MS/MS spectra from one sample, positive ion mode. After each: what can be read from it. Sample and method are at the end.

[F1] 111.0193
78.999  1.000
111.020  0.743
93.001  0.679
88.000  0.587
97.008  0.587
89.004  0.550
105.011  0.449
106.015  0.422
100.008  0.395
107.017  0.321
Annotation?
No annotation. Retention 11.8 min.

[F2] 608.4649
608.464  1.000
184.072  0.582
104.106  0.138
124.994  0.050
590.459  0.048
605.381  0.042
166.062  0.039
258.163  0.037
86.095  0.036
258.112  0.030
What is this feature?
Level 3: LPC 24:0 | C32H66NO7P | [M+H]+. Retention 11.9 min.
Peak formulas, by exact mass: 608.464 C32H67NO7P+ (precursor); 184.072 C5H15NO4P+; 166.062 C5H13NO3P+; 104.106 C5H14NO+; 86.095 C5H12N+

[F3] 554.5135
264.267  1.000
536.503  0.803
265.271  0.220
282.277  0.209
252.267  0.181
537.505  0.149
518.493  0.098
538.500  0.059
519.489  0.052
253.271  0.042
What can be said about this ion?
Ion C34H68NO4+, likely [M+H]+ of C34H67NO4; structure open. Class: Organooxygen compounds. Estimated probability 0.98. Retention 12.0 min.
Peak formulas, by exact mass: 536.503 C34H66NO3+ (H2O lost); 518.493 C34H64NO2+ (2 H2O lost); 282.277 C18H36NO+; 264.267 C18H34N+; 252.267 C17H34N+

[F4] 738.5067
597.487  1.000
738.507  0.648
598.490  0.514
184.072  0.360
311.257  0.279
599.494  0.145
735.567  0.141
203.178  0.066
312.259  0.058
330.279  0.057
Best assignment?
The ion is C41H73NO8P+. Class: Glycerophospholipids. Estimated probability 1.00. Retention 12.6 min.
Peak formulas, by exact mass: 738.507 C41H73NO8P+ (precursor); 598.490 C35H69NO4P+; 597.487 C39H65O4+; 330.279 C22H36NO+; 311.257 C19H35O3+; 203.178 C15H23+; 184.072 C5H15NO4P+

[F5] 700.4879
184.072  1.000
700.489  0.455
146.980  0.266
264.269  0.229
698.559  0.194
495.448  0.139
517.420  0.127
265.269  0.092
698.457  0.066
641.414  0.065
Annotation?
The ion is C36H72NNaO8P+. Class: Glycerophospholipids. This ion alone may not settle the call. Estimated probability 0.97. Retention 12.6 min.
Peak formulas, by exact mass: 700.489 C36H72NNaO8P+ (precursor); 641.414 C33H63NaO8P+ (C3H9N lost); 264.269 C18H34N+

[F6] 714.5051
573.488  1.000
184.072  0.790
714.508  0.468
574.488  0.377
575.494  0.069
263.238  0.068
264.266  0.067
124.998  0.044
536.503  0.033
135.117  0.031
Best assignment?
The ion is C39H73NO8P+. Class: Glycerophospholipids. Estimated probability 1.00. Retention 12.7 min.
Peak formulas, by exact mass: 714.508 C39H73NO8P+ (precursor); 573.488 C37H65O4+; 264.266 C18H34N+; 184.072 C5H15NO4P+; 124.998 C2H6O4P+

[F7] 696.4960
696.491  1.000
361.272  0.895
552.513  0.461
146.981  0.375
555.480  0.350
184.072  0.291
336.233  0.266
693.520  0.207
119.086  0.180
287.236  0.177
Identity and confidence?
The ion is C39H71NO7P+. Class: Glycerophospholipids. Estimated probability 0.98. Retention 12.7 min.
Peak formulas, by exact mass: 696.491 C39H71NO7P+ (precursor); 552.513 C38H66NO+; 361.272 C23H37O3+; 336.233 C23H30NO+; 287.236 C20H31O+; 184.072 C5H15NO4P+

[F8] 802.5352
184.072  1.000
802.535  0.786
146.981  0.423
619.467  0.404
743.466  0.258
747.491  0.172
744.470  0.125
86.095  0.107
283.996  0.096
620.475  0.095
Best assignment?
The ion is C44H78NNaO8P+. Class: Glycerophospholipids. Estimated probability 0.94. Retention 12.8 min.
Peak formulas, by exact mass: 802.535 C44H78NNaO8P+ (precursor); 146.981 C2H5NaO4P+

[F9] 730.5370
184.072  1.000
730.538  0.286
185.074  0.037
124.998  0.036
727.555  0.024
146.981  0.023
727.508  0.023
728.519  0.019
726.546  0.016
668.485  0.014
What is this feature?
The ion is C40H77NO8P+. Class: Glycerophospholipids. Estimated probability 1.00. Retention 12.8 min.
Peak formulas, by exact mass: 730.538 C40H77NO8P+ (precursor); 184.072 C5H15NO4P+

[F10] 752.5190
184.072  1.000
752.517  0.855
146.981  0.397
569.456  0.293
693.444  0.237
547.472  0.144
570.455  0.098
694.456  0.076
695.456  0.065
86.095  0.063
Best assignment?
The ion is C40H76NNaO8P+. Class: Glycerophospholipids. This ion alone may not settle the call. Estimated probability 0.98. Retention 12.9 min.
Peak formulas, by exact mass: 752.517 C40H76NNaO8P+ (precursor); 695.456 C37H69NaO8P+ (C3H7N lost); 693.444 C37H67NaO8P+ (C3H9N lost); 569.456 C37H61O4+; 547.472 C35H63O4+; 146.981 C2H5NaO4P+

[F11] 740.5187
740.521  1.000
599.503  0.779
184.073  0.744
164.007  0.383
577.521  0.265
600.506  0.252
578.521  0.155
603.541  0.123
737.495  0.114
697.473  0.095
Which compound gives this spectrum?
The ion is C39H76NNaO8P+. Class: Glycerophospholipids. This ion alone may not settle the call. Estimated probability 0.96. Retention 13.0 min.
Peak formulas, by exact mass: 740.521 C39H76NNaO8P+ (precursor); 697.473 C37H71NaO8P+ (C2H5N lost); 164.007 C2H8NNaO4P+

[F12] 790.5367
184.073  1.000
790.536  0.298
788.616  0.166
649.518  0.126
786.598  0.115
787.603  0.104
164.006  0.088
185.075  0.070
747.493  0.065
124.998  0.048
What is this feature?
The ion is C45H77NO8P+. Class: Glycerophospholipids. Estimated probability 0.99. Retention 13.0 min.
Peak formulas, by exact mass: 790.536 C45H77NO8P+ (precursor); 747.493 C43H72O8P+ (C2H5N lost); 649.518 C43H69O4+; 184.073 C5H15NO4P+; 124.998 C2H6O4P+

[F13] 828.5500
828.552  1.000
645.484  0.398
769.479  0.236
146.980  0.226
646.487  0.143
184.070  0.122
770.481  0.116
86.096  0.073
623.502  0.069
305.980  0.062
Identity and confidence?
The ion is C46H80NNaO8P+. Class: Glycerophospholipids. Estimated probability 0.98. Retention 13.1 min.
Peak formulas, by exact mass: 828.552 C46H80NNaO8P+ (precursor); 769.479 C43H71NaO8P+ (C3H9N lost); 146.980 C2H5NaO4P+; 86.096 C5H12N+

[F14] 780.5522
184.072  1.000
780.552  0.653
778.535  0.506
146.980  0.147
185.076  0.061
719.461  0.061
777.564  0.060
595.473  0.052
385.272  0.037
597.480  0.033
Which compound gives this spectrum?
Ion C44H79NO8P+, likely [M+H]+ of C44H78NO8P; structure open. Class: Glycerophospholipids. Estimated probability 0.95. Retention 13.1 min.
Peak formulas, by exact mass: 780.552 C44H79NO8P+ (precursor); 184.072 C5H15NO4P+

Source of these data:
Organism: Mus musculus
MS platform: maXis
Health: autism spectrum disorder model
Data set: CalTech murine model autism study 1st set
